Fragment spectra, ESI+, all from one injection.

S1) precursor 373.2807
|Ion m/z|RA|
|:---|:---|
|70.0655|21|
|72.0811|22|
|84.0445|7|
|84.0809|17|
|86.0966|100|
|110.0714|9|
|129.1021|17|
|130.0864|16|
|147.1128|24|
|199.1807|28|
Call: C18H37N4O4+; most likely C18H36N4O4 as [M+H]+. No structure assigned. Confidence 0.94. Retention time: 1.0 min.
Peaks: 70.0655 C4H8N+ | 72.0811 C4H10N+ | 84.0445 C4H6NO+ | 84.0809 C5H10N+ | 86.0966 C5H12N+ | 110.0714 C5H8N3+ | 129.1021 C6H13N2O+ | 130.0864 C6H12NO2+ | 147.1128 C6H15N2O2+ | 199.1807 C11H23N2O+

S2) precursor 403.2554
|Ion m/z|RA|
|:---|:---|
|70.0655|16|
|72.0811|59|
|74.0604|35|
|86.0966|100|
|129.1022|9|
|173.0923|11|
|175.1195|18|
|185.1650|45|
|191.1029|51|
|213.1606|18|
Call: C18H35N4O6+; most likely C18H34N4O6 as [M+H]+. No structure assigned. Likely class: Polypeptides. Confidence 0.99. Retention time: 1.1 min.
Peaks: 70.0655 C4H8N+ | 72.0811 C4H10N+ | 74.0604 C3H8NO+ | 86.0966 C5H12N+ | 129.1022 C6H13N2O+ | 173.0923 C7H13N2O3+ | 175.1195 C6H15N4O2+ | 185.1650 C10H21N2O+ | 191.1029 C7H15N2O4+ | 213.1606 C11H21N2O2+

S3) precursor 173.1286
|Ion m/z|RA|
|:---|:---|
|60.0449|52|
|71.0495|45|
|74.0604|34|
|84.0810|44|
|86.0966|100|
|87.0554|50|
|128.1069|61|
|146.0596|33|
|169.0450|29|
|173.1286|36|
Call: The ion is C8H17N2O2+. Confidence 0.95. Retention time: 1.1 min.
Peaks: 60.0449 C2H6NO+ | 71.0495 C4H7O+ | 74.0604 C3H8NO+ (C5H9NO lost) | 84.0810 C5H10N+ (C3H7NO2 lost) | 86.0966 C5H12N+ (C3H5NO2 lost) | 87.0554 C3H7N2O+ (C5H10O lost) | 128.1069 C7H14NO+ (CH3NO lost) | 173.1286 precursor

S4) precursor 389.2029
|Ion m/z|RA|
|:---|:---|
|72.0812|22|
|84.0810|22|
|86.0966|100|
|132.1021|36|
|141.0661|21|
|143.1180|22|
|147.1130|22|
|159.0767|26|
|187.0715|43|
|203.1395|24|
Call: C16H29N4O7+; most likely C16H28N4O7 as [M+H]+. No structure assigned. Confidence 0.96. Retention time: 1.1 min.
Peaks: 72.0812 C4H10N+ | 84.0810 C5H10N+ | 86.0966 C5H12N+ | 132.1021 C6H14NO2+ | 141.0661 C6H9N2O2+ | 143.1180 C7H15N2O+ | 147.1130 C6H15N2O2+ | 159.0767 C6H11N2O3+ | 187.0715 C7H11N2O4+ | 203.1395 C9H19N2O3+

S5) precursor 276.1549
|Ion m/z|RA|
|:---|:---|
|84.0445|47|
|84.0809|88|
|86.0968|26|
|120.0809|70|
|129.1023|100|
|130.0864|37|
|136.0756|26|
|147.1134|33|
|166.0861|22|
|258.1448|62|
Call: C11H22N3O5+; most likely C11H21N3O5 as [M+H]+. No structure assigned. Confidence 0.95. Retention time: 1.1 min.
Peaks: 84.0445 C4H6NO+ | 84.0809 C5H10N+ | 86.0968 C5H12N+ | 120.0809 C8H10N+ | 129.1023 C6H13N2O+ | 130.0864 C6H12NO2+ | 136.0756 C8H10NO+ | 147.1134 C6H15N2O2+ | 166.0861 C9H12NO2+ | 258.1448 C11H20N3O4+ (H2O lost)
Structure candidates for C11H21N3O5 [M+H]+, most likely first: H-Glu-Lys-OH, NCCCCC(NC(=O)C(N)CCC(=O)O)C(=O)O: 0.47 | gamma-Glutamyllysine, NCCCCC(NC(=O)CCC(N)C(=O)O)C(=O)O: 0.09 | lysylglutamic acid, NCCCCC(N)C(=O)NC(CCC(=O)O)C(=O)O: 0.05 | other: 0.39

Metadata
Source: Mus musculus
Mass spectrometer: Q Exactive
Study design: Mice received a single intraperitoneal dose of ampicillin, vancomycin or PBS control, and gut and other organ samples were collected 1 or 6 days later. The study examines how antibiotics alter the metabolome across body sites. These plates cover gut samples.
Run details: extract: methanol-water (1:1); method: reverse phase C18, positive ESI, Q Exactive; material: caecum
Dataset: ABX 3D Mouse Plates 1-16
Keywords: 3DMouse
